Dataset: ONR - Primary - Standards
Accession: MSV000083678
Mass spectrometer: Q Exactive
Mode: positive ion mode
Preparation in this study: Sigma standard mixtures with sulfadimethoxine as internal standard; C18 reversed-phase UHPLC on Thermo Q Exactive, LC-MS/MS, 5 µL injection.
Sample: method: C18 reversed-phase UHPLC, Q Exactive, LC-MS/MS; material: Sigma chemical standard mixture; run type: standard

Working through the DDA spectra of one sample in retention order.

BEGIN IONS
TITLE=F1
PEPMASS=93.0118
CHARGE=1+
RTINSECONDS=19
71.030 1
72.937 2
74.938 11
75.001 64
75.936 6
75.985 34 CH2NOS+ (loss of NH3)
93.012 100 CH5N2OS+ precursor
END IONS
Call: CH5N2OS+; most likely CH4N2OS as [M+H]+. No structure assigned. Confidence 0.96.
Structure candidates for CH4N2OS [M+H]+, most likely first: hydroxy carbamimidothioate, N=C(N)SO 46%; sulfinylmethanediamine, NC(N)=S=O 4%; sulfanyl carbamimidate, N=C(N)OS 3%; none of these 47%

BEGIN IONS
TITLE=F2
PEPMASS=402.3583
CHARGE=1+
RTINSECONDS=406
283.263 100 C18H35O2+
284.266 12
402.357 16 C23H48NO4+ precursor
END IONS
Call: Composition C23H48NO4+; not identified further. Confidence 0.93.

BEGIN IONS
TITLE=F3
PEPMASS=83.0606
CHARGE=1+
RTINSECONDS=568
55.055 2
56.050 21 C3H6N+ (loss of HCN)
79.909 1
83.061 100 C4H7N2+ precursor
END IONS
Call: C4H7N2+; most likely C4H6N2 as [M+H]+. No structure assigned. Confidence 0.98.
Structure candidates for C4H6N2 [M+H]+, most likely first: Fomepizole, Cc1cn[nH]c1 21%; 1-Methylimidazole, Cn1ccnc1 18%; 2-Methylimidazole, Cc1ncc[nH]1 10%; none of these 51%

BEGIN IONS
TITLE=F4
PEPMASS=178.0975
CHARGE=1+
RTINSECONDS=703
68.050 4 C4H6N+
88.022 6
89.060 12
95.061 6 C5H7N2+ (loss of C4H5NO)
96.045 9 C5H6NO+ (loss of C4H6N2)
96.056 5 C4H6N3+ (loss of C5H6O)
96.081 3 C6H10N+ (loss of C3H2N2O)
107.061 3 C6H7N2+ (loss of C3H5NO)
109.077 10 C6H9N2+ (loss of C3H3NO)
110.060 6 C6H8NO+ (loss of C3H4N2)
119.050 4 C8H7O+ (loss of CH5N3)
133.076 3 C8H9N2+ (loss of CH3NO)
135.055 9 C7H7N2O+ (loss of C2H5N)
135.066 3
135.092 14 C8H11N2+ (loss of HNCO)
136.051 11 C6H6N3O+ (loss of C3H6)
136.087 34 C7H10N3+ (loss of C2H2O)
137.046 3
137.071 14 C7H9N2O+ (loss of C2H3N)
137.082 12
137.096 3
137.108 8
138.067 3 C6H8N3O+ (loss of C3H4)
138.080 3
138.091 3 C8H12NO+ (loss of CN2)
149.083 3
150.067 6 C7H8N3O+ (loss of C2H4)
150.102 14 C8H12N3+ (loss of CO)
151.087 8 C8H11N2O+ (loss of HCN)
151.097 3
155.975 9
160.051 3
160.087 7 C9H10N3+ (loss of H2O)
161.071 13 C9H9N2O+ (loss of NH3)
161.108 7
178.098 100 C9H12N3O+ precursor
END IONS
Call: Composition C9H12N3O+; not identified further. Confidence 0.97.
